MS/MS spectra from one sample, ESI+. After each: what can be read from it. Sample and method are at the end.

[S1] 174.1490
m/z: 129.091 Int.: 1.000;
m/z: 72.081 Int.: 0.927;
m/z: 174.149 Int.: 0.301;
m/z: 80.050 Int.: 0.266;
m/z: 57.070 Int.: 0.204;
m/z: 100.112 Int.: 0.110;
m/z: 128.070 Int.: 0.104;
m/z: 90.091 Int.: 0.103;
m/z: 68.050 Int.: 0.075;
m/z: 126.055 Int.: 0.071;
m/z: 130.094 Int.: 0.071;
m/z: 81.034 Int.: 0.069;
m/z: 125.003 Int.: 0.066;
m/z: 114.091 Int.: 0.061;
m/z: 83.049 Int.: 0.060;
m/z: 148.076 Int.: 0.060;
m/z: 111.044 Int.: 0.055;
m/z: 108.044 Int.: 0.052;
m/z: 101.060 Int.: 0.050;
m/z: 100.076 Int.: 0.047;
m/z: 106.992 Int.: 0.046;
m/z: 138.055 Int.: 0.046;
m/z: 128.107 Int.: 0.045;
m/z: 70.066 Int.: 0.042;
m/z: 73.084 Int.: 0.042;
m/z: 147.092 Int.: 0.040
C9H20NO2+; most likely C9H19NO2 as [M+H]+. No structure assigned. Confidence 0.94. Retention time: 1.0 min.
Annotated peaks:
  57.070: C4H9+
  68.050: C4H6N+
  70.066: C4H8N+
  72.081: C4H10N+
  80.050: C5H6N+ (loss of C4H14O2)
  81.034: C5H5O+ (loss of C4H15NO)
  83.049: C5H7O+ (loss of C4H13NO)
  90.091: C4H12NO+ (loss of C5H8O)
  100.076: C5H10NO+ (loss of C4H10O)
  100.112: C6H14N+ (loss of C3H6O2)
  101.060: C5H9O2+ (loss of C4H11N)
  114.091: C6H12NO+ (loss of C3H8O)
  128.107: C7H14NO+ (loss of C2H6O)
  129.091: C7H13O2+ (loss of C2H7N)
  174.149: C9H20NO2+ (precursor)

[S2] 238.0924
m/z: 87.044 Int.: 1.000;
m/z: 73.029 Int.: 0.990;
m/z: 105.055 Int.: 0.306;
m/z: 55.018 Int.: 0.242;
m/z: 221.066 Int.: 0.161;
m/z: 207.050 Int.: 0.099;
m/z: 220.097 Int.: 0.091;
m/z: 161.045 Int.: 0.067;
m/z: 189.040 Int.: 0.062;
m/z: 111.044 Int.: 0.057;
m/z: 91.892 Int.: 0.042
Composition C8H16NO7+; not identified further. Confidence 1.00. Retention time: 1.2 min.
Annotated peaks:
  55.018: C3H3O+
  73.029: C3H5O2+
  87.044: C4H7O2+
  105.055: C4H9O3+
  111.044: C6H7O2+
  161.045: C6H9O5+ (loss of C2H7NO2)
  189.040: C7H9O6+ (loss of CH7NO)
  207.050: C7H11O7+ (loss of CH5N)
  221.066: C8H13O7+ (loss of NH3)

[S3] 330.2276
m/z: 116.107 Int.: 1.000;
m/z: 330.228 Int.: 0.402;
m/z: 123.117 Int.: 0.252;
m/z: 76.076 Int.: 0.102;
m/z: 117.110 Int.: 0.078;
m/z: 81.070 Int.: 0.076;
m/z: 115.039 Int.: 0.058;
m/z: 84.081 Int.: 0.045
C17H32NO5+; most likely C17H31NO5 as [M+H]+. No structure assigned. Likely class: Fatty Acyls. Confidence 0.96. Retention time: 1.4 min.
Annotated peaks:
  76.076: C3H10NO+
  81.070: C6H9+
  84.081: C5H10N+
  115.039: C5H7O3+
  116.107: C6H14NO+
  123.117: C9H15+
  330.228: C17H32NO5+ (precursor)
Candidates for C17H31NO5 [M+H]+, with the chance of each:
  COCCN1C(C)(C)CC(OC(=O)CCCC(=O)O)CC1(C)C (in silico), p=0.09
  COCCN1C(C)(C)CC(OC(=O)CCC(=O)OC)CC1(C)C (in silico), p=0.06
  other, p=0.85

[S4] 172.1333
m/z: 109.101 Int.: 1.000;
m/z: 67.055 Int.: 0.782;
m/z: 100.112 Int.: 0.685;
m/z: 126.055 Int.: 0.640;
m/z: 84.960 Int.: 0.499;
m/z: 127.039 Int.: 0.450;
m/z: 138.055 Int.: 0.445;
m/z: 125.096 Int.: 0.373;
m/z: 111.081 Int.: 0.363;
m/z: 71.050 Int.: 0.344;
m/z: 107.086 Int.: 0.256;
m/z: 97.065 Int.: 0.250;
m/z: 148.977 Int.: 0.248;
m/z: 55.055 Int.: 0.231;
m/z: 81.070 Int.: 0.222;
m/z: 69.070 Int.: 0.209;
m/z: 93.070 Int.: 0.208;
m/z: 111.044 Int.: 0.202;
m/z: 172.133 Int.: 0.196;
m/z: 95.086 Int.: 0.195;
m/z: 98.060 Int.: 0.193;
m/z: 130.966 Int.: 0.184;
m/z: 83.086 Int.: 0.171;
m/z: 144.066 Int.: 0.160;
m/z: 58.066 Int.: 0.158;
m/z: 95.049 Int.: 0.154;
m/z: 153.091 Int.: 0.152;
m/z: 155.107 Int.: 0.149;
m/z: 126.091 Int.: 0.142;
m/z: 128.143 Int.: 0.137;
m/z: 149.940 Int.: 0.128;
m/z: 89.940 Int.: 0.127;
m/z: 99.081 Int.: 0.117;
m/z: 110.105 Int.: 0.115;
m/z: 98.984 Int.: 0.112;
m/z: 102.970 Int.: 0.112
Composition C9H18NO2+; not identified further. May be an in-source fragment. Confidence 1.00. Retention time: 1.4 min.
Annotated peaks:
  55.055: C4H7+
  67.055: C5H7+
  69.070: C5H9+
  71.050: C4H7O+
  81.070: C6H9+ (loss of C3H9NO2)
  83.086: C6H11+ (loss of C3H7NO2)
  93.070: C7H9+ (loss of C2H9NO2)
  95.049: C6H7O+ (loss of C3H11NO)
  95.086: C7H11+ (loss of C2H7NO2)
  97.065: C6H9O+ (loss of C3H9NO)
  99.081: C6H11O+ (loss of C3H7NO)
  107.086: C8H11+ (loss of CH7NO2)
  109.101: C8H13+ (loss of CH5NO2)
  111.081: C7H11O+ (loss of C2H7NO)
  125.096: C8H13O+ (loss of CH5NO)
  155.107: C9H15O2+ (loss of NH3)
  172.133: C9H18NO2+ (precursor)

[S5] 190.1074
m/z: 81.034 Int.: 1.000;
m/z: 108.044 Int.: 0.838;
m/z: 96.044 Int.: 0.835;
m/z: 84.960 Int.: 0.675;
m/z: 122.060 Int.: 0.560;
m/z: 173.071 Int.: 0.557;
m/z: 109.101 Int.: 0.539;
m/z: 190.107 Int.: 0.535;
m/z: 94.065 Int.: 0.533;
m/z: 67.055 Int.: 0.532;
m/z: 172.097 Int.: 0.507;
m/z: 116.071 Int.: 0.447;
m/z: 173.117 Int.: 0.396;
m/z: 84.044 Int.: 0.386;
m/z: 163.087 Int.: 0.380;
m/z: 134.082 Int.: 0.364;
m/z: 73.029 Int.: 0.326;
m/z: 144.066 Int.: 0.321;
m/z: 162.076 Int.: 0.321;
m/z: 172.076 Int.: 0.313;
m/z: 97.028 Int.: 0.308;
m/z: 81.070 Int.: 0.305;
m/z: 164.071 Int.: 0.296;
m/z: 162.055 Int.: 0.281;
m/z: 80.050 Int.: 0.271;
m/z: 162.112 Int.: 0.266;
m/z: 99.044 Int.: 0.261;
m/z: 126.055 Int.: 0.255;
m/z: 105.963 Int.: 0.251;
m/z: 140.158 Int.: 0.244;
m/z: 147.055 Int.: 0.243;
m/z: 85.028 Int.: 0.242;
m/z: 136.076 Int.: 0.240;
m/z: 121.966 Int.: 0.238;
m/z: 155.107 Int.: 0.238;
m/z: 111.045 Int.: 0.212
Composition C8H16NO4+; not identified further. Confidence 0.92. Retention time: 1.7 min.
Annotated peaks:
  67.055: C5H7+
  73.029: C3H5O2+
  80.050: C5H6N+
  81.034: C5H5O+
  81.070: C6H9+
  84.044: C4H6NO+
  85.028: C4H5O2+
  94.065: C6H8N+ (loss of C2H8O4)
  96.044: C5H6NO+ (loss of C3H10O3)
  97.028: C5H5O2+ (loss of C3H11NO2)
  99.044: C5H7O2+ (loss of C3H9NO2)
  108.044: C6H6NO+ (loss of C2H10O3)
  111.045: C6H7O2+ (loss of C2H9NO2)
  116.071: C5H10NO2+ (loss of C3H6O2)
  122.060: C7H8NO+ (loss of CH8O3)
  126.055: C6H8NO2+ (loss of C2H8O2)
  134.082: C5H12NO3+ (loss of C3H4O)
  136.076: C8H10NO+ (loss of 3 H2O)
  144.066: C6H10NO3+ (loss of C2H6O)
  162.076: C6H12NO4+ (loss of C2H4)
  162.112: C7H16NO3+ (loss of CO)
  172.097: C8H14NO3+ (loss of H2O)
  190.107: C8H16NO4+ (precursor)

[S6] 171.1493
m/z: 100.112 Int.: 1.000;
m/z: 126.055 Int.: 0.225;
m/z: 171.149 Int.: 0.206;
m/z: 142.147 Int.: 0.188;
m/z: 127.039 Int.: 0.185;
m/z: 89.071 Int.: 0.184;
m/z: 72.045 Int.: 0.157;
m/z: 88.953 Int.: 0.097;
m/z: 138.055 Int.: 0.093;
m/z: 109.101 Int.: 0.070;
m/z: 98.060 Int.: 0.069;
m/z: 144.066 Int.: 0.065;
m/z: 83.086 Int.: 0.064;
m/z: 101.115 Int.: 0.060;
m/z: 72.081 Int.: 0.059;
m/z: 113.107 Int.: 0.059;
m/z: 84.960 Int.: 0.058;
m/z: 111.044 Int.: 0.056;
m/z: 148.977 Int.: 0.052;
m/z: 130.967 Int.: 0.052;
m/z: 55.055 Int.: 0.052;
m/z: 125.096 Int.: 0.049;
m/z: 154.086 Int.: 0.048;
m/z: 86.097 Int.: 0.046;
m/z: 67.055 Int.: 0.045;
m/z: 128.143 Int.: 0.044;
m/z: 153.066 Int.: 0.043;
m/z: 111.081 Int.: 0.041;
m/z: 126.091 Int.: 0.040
C9H19N2O+; most likely C9H18N2O as [M+H]+. No structure assigned. Confidence 0.90. Retention time: 2.7 min.
Annotated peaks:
  55.055: C4H7+
  67.055: C5H7+
  72.045: C3H6NO+ (loss of C6H13N)
  72.081: C4H10N+ (loss of C5H9NO)
  83.086: C6H11+ (loss of C3H8N2O)
  86.097: C5H12N+ (loss of C4H7NO)
  89.071: C3H9N2O+ (loss of C6H10)
  98.060: C5H8NO+ (loss of C4H11N)
  100.112: C6H14N+ (loss of C3H5NO)
  109.101: C8H13+ (loss of CH6N2O)
  111.081: C7H11O+ (loss of C2H8N2)
  113.107: C6H13N2+ (loss of C3H6O)
  125.096: C8H13O+ (loss of CH6N2)
  126.091: C7H12NO+ (loss of C2H7N)
  128.143: C8H18N+ (loss of HNCO)
  171.149: C9H19N2O+ (precursor)

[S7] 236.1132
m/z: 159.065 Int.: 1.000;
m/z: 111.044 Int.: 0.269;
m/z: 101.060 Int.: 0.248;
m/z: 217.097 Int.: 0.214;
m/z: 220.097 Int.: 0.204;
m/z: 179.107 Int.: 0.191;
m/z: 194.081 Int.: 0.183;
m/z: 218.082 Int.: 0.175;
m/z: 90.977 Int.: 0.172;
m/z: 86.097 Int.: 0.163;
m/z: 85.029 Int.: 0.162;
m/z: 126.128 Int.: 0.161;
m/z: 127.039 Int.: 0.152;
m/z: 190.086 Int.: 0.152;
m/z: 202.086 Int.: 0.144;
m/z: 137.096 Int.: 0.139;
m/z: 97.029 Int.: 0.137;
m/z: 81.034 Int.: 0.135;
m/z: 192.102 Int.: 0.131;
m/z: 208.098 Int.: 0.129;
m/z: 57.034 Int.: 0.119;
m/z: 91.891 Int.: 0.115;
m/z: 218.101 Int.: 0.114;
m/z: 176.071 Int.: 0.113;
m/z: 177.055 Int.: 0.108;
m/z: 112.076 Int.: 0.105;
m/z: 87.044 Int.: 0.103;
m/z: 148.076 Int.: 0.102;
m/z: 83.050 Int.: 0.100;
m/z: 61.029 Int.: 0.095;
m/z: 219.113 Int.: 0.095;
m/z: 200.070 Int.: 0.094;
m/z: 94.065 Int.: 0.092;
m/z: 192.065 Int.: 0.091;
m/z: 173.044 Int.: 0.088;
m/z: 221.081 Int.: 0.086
Composition C9H18NO6+; not identified further. Confidence 0.94. Retention time: 2.8 min.
Annotated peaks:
  57.034: C3H5O+
  61.029: C2H5O2+
  81.034: C5H5O+
  83.050: C5H7O+
  85.029: C4H5O2+
  86.097: C5H12N+
  87.044: C4H7O2+
  94.065: C6H8N+
  97.029: C5H5O2+
  101.060: C5H9O2+
  111.044: C6H7O2+
  112.076: C6H10NO+
  127.039: C6H7O3+
  159.065: C7H11O4+ (loss of C2H7NO2)
  173.044: C7H9O5+ (loss of C2H9NO)
Candidates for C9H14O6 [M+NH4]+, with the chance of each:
  triacetin, CC(=O)OCC(COC(C)=O)OC(C)=O, p=0.24
  other, p=0.76

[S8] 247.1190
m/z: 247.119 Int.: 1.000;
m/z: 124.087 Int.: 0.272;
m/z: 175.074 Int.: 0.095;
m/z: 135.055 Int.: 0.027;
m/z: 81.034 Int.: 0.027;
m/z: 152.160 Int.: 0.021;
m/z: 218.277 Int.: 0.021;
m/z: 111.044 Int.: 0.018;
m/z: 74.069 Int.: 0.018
Tentative composition C12H15N4O2+. Confidence 0.81. Retention time: 3.2 min.
Annotated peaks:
  81.034: C5H5O+
  111.044: C6H7O2+
  124.087: C6H10N3+
  135.055: C7H7N2O+
  175.074: C9H9N3O+•
  247.119: C12H15N4O2+ (precursor)

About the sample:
Organism or sample type: Homo sapiens
MS platform: Q Exactive
Study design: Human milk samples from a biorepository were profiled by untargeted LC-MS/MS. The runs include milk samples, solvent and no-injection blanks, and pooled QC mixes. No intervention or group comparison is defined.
Sample: material: human milk
